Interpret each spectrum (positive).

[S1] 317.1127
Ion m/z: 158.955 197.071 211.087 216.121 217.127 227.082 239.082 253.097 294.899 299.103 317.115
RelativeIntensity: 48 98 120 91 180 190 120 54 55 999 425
Ion C16H17N2O5+, likely [M+H]+ of C16H16N2O5; structure open. tR 84 s.
Peak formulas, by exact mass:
197.071: C12H9N2O+
211.087: C13H11N2O+
227.082: C13H11N2O2+ (C3H6O3 lost)
239.082: C14H11N2O2+ (C2H6O3 lost)
253.097: C15H13N2O2+ (CH2O2 + H2O lost)
299.103: C16H15N2O4+ (H2O lost)
317.115: C16H17N2O5+ (precursor)

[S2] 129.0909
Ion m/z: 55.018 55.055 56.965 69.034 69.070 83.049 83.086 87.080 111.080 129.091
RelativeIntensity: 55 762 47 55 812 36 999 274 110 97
Ion C7H13O2+, likely [M+H]+ of C7H12O2; structure open. tR 102 s.
Peak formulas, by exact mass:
55.018: C3H3O+ (C4H10O lost)
55.055: C4H7+ (C3H6O2 lost)
69.034: C4H5O+ (C3H8O lost)
69.070: C5H9+ (C2H4O2 lost)
83.086: C6H11+ (CH2O2 lost)
87.080: C5H11O+ (C2H2O lost)
111.080: C7H11O+ (H2O lost)
129.091: C7H13O2+ (precursor)
Structure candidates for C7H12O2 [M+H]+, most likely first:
CCC1CCCC(=O)O1, p=4%
4-butan-2-yloxetan-2-one, CCC(C)C1CC(=O)O1, p=4%
CC1CCC(=O)OC1C, p=4%
none of these, p=88%

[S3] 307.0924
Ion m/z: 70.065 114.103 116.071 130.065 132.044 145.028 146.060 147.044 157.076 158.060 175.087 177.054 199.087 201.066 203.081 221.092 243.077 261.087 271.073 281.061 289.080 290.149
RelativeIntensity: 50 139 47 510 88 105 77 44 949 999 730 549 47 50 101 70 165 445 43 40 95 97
Ion C14H15N2O6+, likely [M+H]+ of C14H14N2O6; structure open. tR 120 s.
Peak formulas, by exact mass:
70.065: C4H8N+
116.071: C5H10NO2+
130.065: C9H8N+
132.044: C8H6NO+
145.028: C9H5O2+
146.060: C9H8NO+
147.044: C9H7O2+
157.076: C10H9N2+
158.060: C10H8NO+
175.087: C10H11N2O+
177.054: C10H9O3+
199.087: C12H11N2O+
201.066: C11H9N2O2+
203.081: C11H11N2O2+
221.092: C11H13N2O3+ (C3H2O3 lost)
243.077: C13H11N2O3+ (CH2O2 + H2O lost)
261.087: C13H13N2O4+ (CH2O2 lost)

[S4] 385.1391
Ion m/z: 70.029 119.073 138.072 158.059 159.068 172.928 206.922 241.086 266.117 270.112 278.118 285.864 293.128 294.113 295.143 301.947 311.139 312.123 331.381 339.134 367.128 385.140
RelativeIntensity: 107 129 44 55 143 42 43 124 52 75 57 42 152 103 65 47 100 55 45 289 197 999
Ion formula C20H21N2O6+; adduct and structure open. tR 76 s.
Peak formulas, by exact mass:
70.029: C3H4NO+
119.073: C8H9N+•
158.059: C10H8NO+
159.068: C10H9NO+•
241.086: C15H13O3+
266.117: C17H16NO2+
270.112: C16H16NO3+
278.118: C18H16NO2+
293.128: C18H17N2O2+ (C2H4O4 lost)
294.113: C18H16NO3+ (C2H5NO3 lost)
311.139: C18H19N2O3+ (C2H2O3 lost)
312.123: C18H18NO4+ (C2H3NO2 lost)
339.134: C19H19N2O4+ (CH2O2 lost)
367.128: C20H19N2O5+ (H2O lost)
385.140: C20H21N2O6+ (precursor)

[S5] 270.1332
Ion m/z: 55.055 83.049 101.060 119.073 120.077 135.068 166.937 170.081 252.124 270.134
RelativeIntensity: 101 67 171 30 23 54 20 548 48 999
Ion C13H20NO5+, likely [M+H]+ of C13H19NO5; structure open. tR 85 s.
Peak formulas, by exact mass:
55.055: C4H7+
83.049: C5H7O+
101.060: C5H9O2+
170.081: C8H12NO3+
252.124: C13H18NO4+ (H2O lost)
270.134: C13H20NO5+ (precursor)

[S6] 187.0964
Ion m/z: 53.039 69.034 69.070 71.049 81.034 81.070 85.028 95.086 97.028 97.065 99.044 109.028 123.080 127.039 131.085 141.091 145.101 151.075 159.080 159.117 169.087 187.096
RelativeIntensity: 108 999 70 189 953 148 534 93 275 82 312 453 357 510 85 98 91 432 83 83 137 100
Ion formula C9H15O4+; adduct and structure open. tR 125 s.
Peak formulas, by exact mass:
53.039: C4H5+
69.034: C4H5O+
69.070: C5H9+
71.049: C4H7O+
81.034: C5H5O+
81.070: C6H9+
85.028: C4H5O2+
95.086: C7H11+ (C2H4O4 lost)
97.028: C5H5O2+ (C4H10O2 lost)
97.065: C6H9O+ (C3H6O3 lost)
99.044: C5H7O2+ (C4H8O2 lost)
109.028: C6H5O2+ (C3H10O2 lost)
123.080: C8H11O+ (CH2O2 + H2O lost)
127.039: C6H7O3+ (C3H8O lost)
141.091: C8H13O2+ (CH2O2 lost)
151.075: C9H11O2+ (2 H2O lost)
169.087: C9H13O3+ (H2O lost)
187.096: C9H15O4+ (precursor)

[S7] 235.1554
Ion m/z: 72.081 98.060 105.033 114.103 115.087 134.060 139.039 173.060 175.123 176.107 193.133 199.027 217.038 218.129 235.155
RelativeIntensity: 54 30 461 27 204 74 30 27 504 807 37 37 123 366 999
Ion formula C12H19N4O+; adduct and structure open. Class: Benzene and substituted derivatives. tR 104 s.
Peak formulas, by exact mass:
72.081: C4H10N+
105.033: C7H5O+
115.087: C5H11N2O+
134.060: C8H8NO+
175.123: C11H15N2+ (CH4N2O lost)
176.107: C11H14NO+ (CH5N3 lost)
193.133: C11H17N2O+ (CH2N2 lost)
218.129: C12H16N3O+ (NH3 lost)
235.155: C12H19N4O+ (precursor)

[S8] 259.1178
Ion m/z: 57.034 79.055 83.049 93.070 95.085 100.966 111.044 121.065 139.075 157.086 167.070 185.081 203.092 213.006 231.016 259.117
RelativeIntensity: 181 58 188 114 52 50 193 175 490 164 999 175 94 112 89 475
Ion formula C12H19O6+; adduct and structure open. tR 76 s.
Peak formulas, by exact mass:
57.034: C3H5O+
79.055: C6H7+
83.049: C5H7O+
93.070: C7H9+
95.085: C7H11+
111.044: C6H7O2+
121.065: C8H9O+
139.075: C8H11O2+
157.086: C8H13O3+
167.070: C9H11O3+ (C3H8O3 lost)
185.081: C9H13O4+ (C3H6O2 lost)
203.092: C9H15O5+ (C3H4O lost)
259.117: C12H19O6+ (precursor)

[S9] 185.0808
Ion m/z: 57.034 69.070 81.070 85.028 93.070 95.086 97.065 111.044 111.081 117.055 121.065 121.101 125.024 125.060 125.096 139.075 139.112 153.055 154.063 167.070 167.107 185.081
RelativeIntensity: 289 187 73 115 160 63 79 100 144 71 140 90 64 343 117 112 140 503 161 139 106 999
Formula only (level 4): C9H12O4, [M+H]+. tR 115 s.
Peak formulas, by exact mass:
57.034: C3H5O+
69.070: C5H9+
81.070: C6H9+
85.028: C4H5O2+
93.070: C7H9+ (C2H4O4 lost)
95.086: C7H11+ (C2H2O4 lost)
97.065: C6H9O+ (C3H4O3 lost)
111.044: C6H7O2+ (C3H6O2 lost)
111.081: C7H11O+ (C2H2O3 lost)
117.055: C5H9O3+ (C4H4O lost)
121.065: C8H9O+ (CH2O2 + H2O lost)
125.024: C6H5O3+ (C3H8O lost)
125.060: C7H9O2+ (C2H4O2 lost)
139.075: C8H11O2+ (CH2O2 lost)
153.055: C8H9O3+ (CH4O lost)
154.063: C8H10O3+•
167.070: C9H11O3+ (H2O lost)
185.081: C9H13O4+ (precursor)

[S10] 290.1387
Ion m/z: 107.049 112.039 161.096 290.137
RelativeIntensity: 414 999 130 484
Ion formula C16H20NO4+; adduct and structure open. tR 131 s.
Peak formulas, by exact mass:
107.049: C7H7O+
112.039: C5H6NO2+
161.096: C11H13O+
290.137: C16H20NO4+ (precursor)

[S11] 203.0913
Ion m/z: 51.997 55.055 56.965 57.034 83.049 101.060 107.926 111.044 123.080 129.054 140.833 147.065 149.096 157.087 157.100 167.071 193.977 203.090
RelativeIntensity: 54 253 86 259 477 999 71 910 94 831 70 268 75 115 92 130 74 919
Ion formula C9H15O5+; adduct and structure open. tR 68 s.
Peak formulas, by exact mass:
55.055: C4H7+
57.034: C3H5O+
83.049: C5H7O+
101.060: C5H9O2+
111.044: C6H7O2+ (C3H8O3 lost)
123.080: C8H11O+ (CH4O4 lost)
129.054: C6H9O3+ (C3H6O2 lost)
147.065: C6H11O4+ (C3H4O lost)
157.087: C8H13O3+ (CH2O2 lost)
167.071: C9H11O3+ (2 H2O lost)
203.090: C9H15O5+ (precursor)
Structure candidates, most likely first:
6-(2,3-dihydroxypropoxy)-6-oxohexanoic acid, O=C(O)CCCCC(=O)OCC(O)CO as [M+H-H2O]+, p=9%
6-(oxiran-2-ylmethoxy)-6-oxohexanoic acid, O=C(O)CCCCC(=O)OCC1CO1 as [M+H]+, p=3%
O=C1CCCCC(=O)OCC(O)CO1 as [M+H]+ (in silico), p=3%
none of these, p=85%

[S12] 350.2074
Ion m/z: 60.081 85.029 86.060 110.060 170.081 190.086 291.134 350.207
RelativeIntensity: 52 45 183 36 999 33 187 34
Ion formula probably C18H28N3O4+. tR 74 s.
Peak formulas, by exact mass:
60.081: C3H10N+
85.029: C4H5O2+
86.060: C4H8NO+
170.081: C8H12NO3+
291.134: C15H19N2O4+ (C3H9N lost)
350.207: C18H28N3O4+ (precursor)

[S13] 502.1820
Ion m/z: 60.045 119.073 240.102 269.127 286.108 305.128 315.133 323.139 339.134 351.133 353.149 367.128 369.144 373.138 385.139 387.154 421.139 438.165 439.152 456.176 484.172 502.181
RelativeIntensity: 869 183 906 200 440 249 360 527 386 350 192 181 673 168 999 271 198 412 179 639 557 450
Ion C24H28N3O9+, likely [M+H]+ of C24H27N3O9; structure open. tR 106 s.
Peak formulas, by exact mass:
60.045: C2H6NO+
119.073: C8H9N+•
240.102: C15H14NO2+
286.108: C16H16NO4+
305.128: C19H17N2O2+
315.133: C17H19N2O4+
323.139: C19H19N2O3+
339.134: C19H19N2O4+
351.133: C20H19N2O4+
353.149: C20H21N2O4+
367.128: C20H19N2O5+
369.144: C20H21N2O5+
373.138: C16H23NO9+•
385.139: C20H21N2O6+
421.139: C23H21N2O6+ (CH7NO3 lost)
438.165: C23H24N3O6+ (CH2O2 + H2O lost)
456.176: C23H26N3O7+ (CH2O2 lost)
484.172: C24H26N3O8+ (H2O lost)
502.181: C24H28N3O9+ (precursor)

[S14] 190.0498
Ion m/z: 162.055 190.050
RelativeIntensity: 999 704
Ion C10H8NO3+, likely [M+H]+ of C10H7NO3; structure open. tR 75 s.
Peak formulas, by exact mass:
162.055: C9H8NO2+ (CO lost)
190.050: C10H8NO3+ (precursor)
Structure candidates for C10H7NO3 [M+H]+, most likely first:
Kynurenic acid, O=C(O)c1cc(=O)c2ccccc2[nH]1, p=36%
1-oxo-1,2-dihydroisoquinoline-3-carboxylic acid, O=C(O)c1cc2ccccc2c(O)n1, p=11%
8-hydroxy-2-quinolinecarboxylic acid, O=C(O)c1ccc2cccc(O)c2n1, p=8%
none of these, p=45%

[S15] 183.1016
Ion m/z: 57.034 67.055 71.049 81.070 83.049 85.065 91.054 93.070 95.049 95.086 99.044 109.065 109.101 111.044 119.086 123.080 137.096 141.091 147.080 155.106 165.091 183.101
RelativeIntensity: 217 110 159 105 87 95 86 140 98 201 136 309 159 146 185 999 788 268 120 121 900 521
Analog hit: Dihydroactinidiolide | CC1(C)CCCC2(C)OC(=O)C=C12 | [M+H]+ | delta +1.9793 | +O -CH2. (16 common, 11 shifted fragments) That gives C10H14O3 ([M+H]+). The link is tentative. tR 67 s.
Peak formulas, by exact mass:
57.034: C3H5O+
67.055: C5H7+
71.049: C4H7O+
81.070: C6H9+
83.049: C5H7O+
91.054: C7H7+ (C3H8O3 lost)
93.070: C7H9+ (C3H6O3 lost)
95.049: C6H7O+ (C4H8O2 lost)
95.086: C7H11+ (C3H4O3 lost)
99.044: C5H7O2+ (C5H8O lost)
109.065: C7H9O+ (C3H6O2 lost)
109.101: C8H13+ (C2H2O3 lost)
111.044: C6H7O2+ (C4H8O lost)
119.086: C9H11+ (CH2O2 + H2O lost)
123.080: C8H11O+ (C2H4O2 lost)
137.096: C9H13O+ (CH2O2 lost)
147.080: C10H11O+ (2 H2O lost)
155.106: C9H15O2+ (CO lost)
165.091: C10H13O2+ (H2O lost)
183.101: C10H15O3+ (precursor)

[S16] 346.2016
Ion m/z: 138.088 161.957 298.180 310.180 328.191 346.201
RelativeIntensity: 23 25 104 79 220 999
Ion formula C20H28NO4+; adduct and structure open. tR 80 s.
Peak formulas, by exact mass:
298.180: C19H24NO2+ (CH4O2 lost)
310.180: C20H24NO2+ (2 H2O lost)
328.191: C20H26NO3+ (H2O lost)
346.201: C20H28NO4+ (precursor)

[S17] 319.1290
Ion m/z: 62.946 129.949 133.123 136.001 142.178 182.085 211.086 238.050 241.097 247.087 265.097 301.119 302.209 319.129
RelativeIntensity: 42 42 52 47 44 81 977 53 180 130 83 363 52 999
Ion C16H19N2O5+, likely [M+H]+ of C16H18N2O5; structure open. tR 87 s.
Peak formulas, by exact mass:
211.086: C13H11N2O+
238.050: C14H8NO3+ (C2H11NO2 lost)
241.097: C14H13N2O2+ (C2H6O3 lost)
247.087: C16H11N2O+ (H8O4 lost)
265.097: C16H13N2O2+ (3 H2O lost)
301.119: C16H17N2O4+ (H2O lost)
319.129: C16H19N2O5+ (precursor)
Structure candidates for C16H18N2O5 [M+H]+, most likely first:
1-(1H-perimidin-2-yl)pentane-1,2,3,4,5-pentol, OCC(O)C(O)C(O)C(O)C1=Nc2cccc3cccc(c23)N1, p=16%
1-(9H-pyrido[3,4-b]indol-1-yl)pentane-1,2,3,4,5-pentol, OCC(O)C(O)C(O)C(O)c1nccc2c1[nH]c1ccccc12 (in silico), p=13%
1-(1H-benzo[f]benzimidazol-2-yl)pentane-1,2,3,4,5-pentol, OCC(O)C(O)C(O)C(O)c1nc2cc3ccccc3cc2[nH]1, p=13%
OCc1cc2c([nH]c3ccccc32)c(C(O)C(O)C(O)CO)n1, p=6%
none of these, p=52%

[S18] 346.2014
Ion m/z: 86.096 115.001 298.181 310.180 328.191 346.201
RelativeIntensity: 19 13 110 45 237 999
Ion formula C20H28NO4+; adduct and structure open. Class: Prenol lipids. tR 103 s.
Peak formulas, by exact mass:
86.096: C5H12N+
298.181: C19H24NO2+ (CH4O2 lost)
310.180: C20H24NO2+ (2 H2O lost)
328.191: C20H26NO3+ (H2O lost)
346.201: C20H28NO4+ (precursor)

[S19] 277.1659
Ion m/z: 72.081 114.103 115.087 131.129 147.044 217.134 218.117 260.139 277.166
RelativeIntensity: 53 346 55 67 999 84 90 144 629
Coumaroyl agmatine, C14H20N4O2, [M+H]+, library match (level 2). SMILES NC(N)=NCCCCNC(=O)C=Cc1ccc(O)cc1. tR 74 s.
Peak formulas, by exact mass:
72.081: C4H10N+
114.103: C5H12N3+ (*CCCCN=C(N)N)
115.087: C5H11N2O+
131.129: C5H15N4+ (*NCCCCN=C(N)N)
147.044: C9H7O2+ coumaroyl acylium
217.134: C13H17N2O+ (CH4N2O lost)
218.117: C13H16NO2+ (*CCCCNC(=O)C=Cc1ccc(O)cc1)
260.139: C14H18N3O2+ (NH3 lost)
277.166: C14H21N4O2+ (precursor)

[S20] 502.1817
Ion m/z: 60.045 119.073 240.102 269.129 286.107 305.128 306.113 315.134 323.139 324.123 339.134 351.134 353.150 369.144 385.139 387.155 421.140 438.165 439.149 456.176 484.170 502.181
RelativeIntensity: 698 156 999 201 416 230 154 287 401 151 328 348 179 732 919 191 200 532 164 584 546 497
Ion C24H28N3O9+, likely [M+H]+ of C24H27N3O9; structure open. tR 83 s.
Peak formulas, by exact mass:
60.045: C2H6NO+
119.073: C8H9N+•
240.102: C15H14NO2+
269.129: C16H17N2O2+
286.107: C16H16NO4+
305.128: C19H17N2O2+
306.113: C19H16NO3+
315.134: C17H19N2O4+
323.139: C19H19N2O3+
324.123: C19H18NO4+
339.134: C19H19N2O4+
351.134: C20H19N2O4+
353.150: C20H21N2O4+
369.144: C20H21N2O5+
385.139: C20H21N2O6+
387.155: C20H23N2O6+
421.140: C23H21N2O6+ (CH7NO3 lost)
438.165: C23H24N3O6+ (CH2O2 + H2O lost)
439.149: C23H23N2O7+ (CH5NO2 lost)
456.176: C23H26N3O7+ (CH2O2 lost)
484.170: C24H26N3O8+ (H2O lost)
502.181: C24H28N3O9+ (precursor)

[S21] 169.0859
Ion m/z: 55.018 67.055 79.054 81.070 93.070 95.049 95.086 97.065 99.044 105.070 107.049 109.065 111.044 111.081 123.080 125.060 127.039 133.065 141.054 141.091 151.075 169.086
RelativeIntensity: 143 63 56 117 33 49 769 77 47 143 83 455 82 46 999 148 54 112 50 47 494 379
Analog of Terrein (CCCC1CC(=O)C(=O)C1=O); mass difference +14.0157, +CH2. (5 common, 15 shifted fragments) So [M+H]+ of C9H12O3. Most simply one more CH2 (methylated form or homolog), position undetermined. The link is tentative. tR 128 s.
Peak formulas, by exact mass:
55.018: C3H3O+
67.055: C5H7+
79.054: C6H7+ (C3H6O3 lost)
81.070: C6H9+ (C3H4O3 lost)
93.070: C7H9+ (C2H4O3 lost)
95.049: C6H7O+ (C3H6O2 lost)
95.086: C7H11+ (C2H2O3 lost)
97.065: C6H9O+ (C3H4O2 lost)
99.044: C5H7O2+ (C4H6O lost)
105.070: C8H9+ (CH2O2 + H2O lost)
107.049: C7H7O+ (C2H6O2 lost)
109.065: C7H9O+ (C2H4O2 lost)
111.044: C6H7O2+ (C3H6O lost)
111.081: C7H11O+ (C2H2O2 lost)
123.080: C8H11O+ (CH2O2 lost)
125.060: C7H9O2+ (C2H4O lost)
133.065: C9H9O+ (2 H2O lost)
141.091: C8H13O2+ (CO lost)
151.075: C9H11O2+ (H2O lost)
169.086: C9H13O3+ (precursor)

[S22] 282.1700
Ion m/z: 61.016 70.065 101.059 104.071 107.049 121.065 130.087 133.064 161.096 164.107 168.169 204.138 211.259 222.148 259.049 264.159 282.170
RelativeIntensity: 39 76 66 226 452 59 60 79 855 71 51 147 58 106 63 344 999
Ion C15H24NO4+, likely [M+H]+ of C15H23NO4; structure open. Class: Carboxylic acids and derivatives. tR 117 s.
Peak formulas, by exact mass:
70.065: C4H8N+
101.059: C5H9O2+
104.071: C4H10NO2+
107.049: C7H7O+
121.065: C8H9O+
130.087: C6H12NO2+
133.064: C9H9O+
161.096: C11H13O+
164.107: C10H14NO+
204.138: C13H18NO+ (C2H6O3 lost)
222.148: C13H20NO2+ (C2H4O2 lost)
264.159: C15H22NO3+ (H2O lost)
282.170: C15H24NO4+ (precursor)

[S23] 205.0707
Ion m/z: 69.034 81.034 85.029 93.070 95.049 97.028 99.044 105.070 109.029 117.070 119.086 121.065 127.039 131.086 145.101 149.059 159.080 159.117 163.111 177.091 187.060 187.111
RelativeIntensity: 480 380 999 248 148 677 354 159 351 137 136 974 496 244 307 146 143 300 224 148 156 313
Ion formula C8H13O6+; adduct and structure open. tR 128 s.
Peak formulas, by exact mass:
69.034: C4H5O+
81.034: C5H5O+
85.029: C4H5O2+
93.070: C7H9+
95.049: C6H7O+
97.028: C5H5O2+
99.044: C5H7O2+
109.029: C6H5O2+ (C2H8O4 lost)
127.039: C6H7O3+ (C2H6O3 lost)
187.060: C8H11O5+ (H2O lost)

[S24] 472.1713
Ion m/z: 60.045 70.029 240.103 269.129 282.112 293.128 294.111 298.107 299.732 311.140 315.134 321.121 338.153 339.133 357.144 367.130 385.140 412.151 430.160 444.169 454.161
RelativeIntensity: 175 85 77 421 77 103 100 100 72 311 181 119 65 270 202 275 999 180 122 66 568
Ion C23H26N3O8+, likely [M+H]+ of C23H25N3O8; structure open. tR 130 s.
Peak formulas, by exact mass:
60.045: C2H6NO+
70.029: C3H4NO+
269.129: C16H17N2O2+
282.112: C17H16NO3+
293.128: C18H17N2O2+
298.107: C17H16NO4+
311.140: C18H19N2O3+
315.134: C17H19N2O4+
321.121: C16H19NO6+•
339.133: C19H19N2O4+
357.144: C19H21N2O5+
367.130: C20H19N2O5+
385.140: C20H21N2O6+ (C3H5NO2 lost)
430.160: C21H24N3O7+ (C2H2O lost)
454.161: C23H24N3O7+ (H2O lost)

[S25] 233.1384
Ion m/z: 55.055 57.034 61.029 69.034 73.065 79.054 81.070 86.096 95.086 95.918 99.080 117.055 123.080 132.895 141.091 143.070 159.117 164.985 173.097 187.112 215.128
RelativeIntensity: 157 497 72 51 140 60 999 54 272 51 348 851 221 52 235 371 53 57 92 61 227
Ion formula C11H21O5+; adduct and structure open. tR 116 s.
Peak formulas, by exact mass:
55.055: C4H7+
57.034: C3H5O+
61.029: C2H5O2+
69.034: C4H5O+
73.065: C4H9O+
79.054: C6H7+
81.070: C6H9+
95.086: C7H11+
99.080: C6H11O+
117.055: C5H9O3+
123.080: C8H11O+
141.091: C8H13O2+ (C3H8O3 lost)
143.070: C7H11O3+ (C4H10O2 lost)
215.128: C11H19O4+ (H2O lost)

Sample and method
Source given for the study: environmental samples
Instrument: Q Exactive
Method: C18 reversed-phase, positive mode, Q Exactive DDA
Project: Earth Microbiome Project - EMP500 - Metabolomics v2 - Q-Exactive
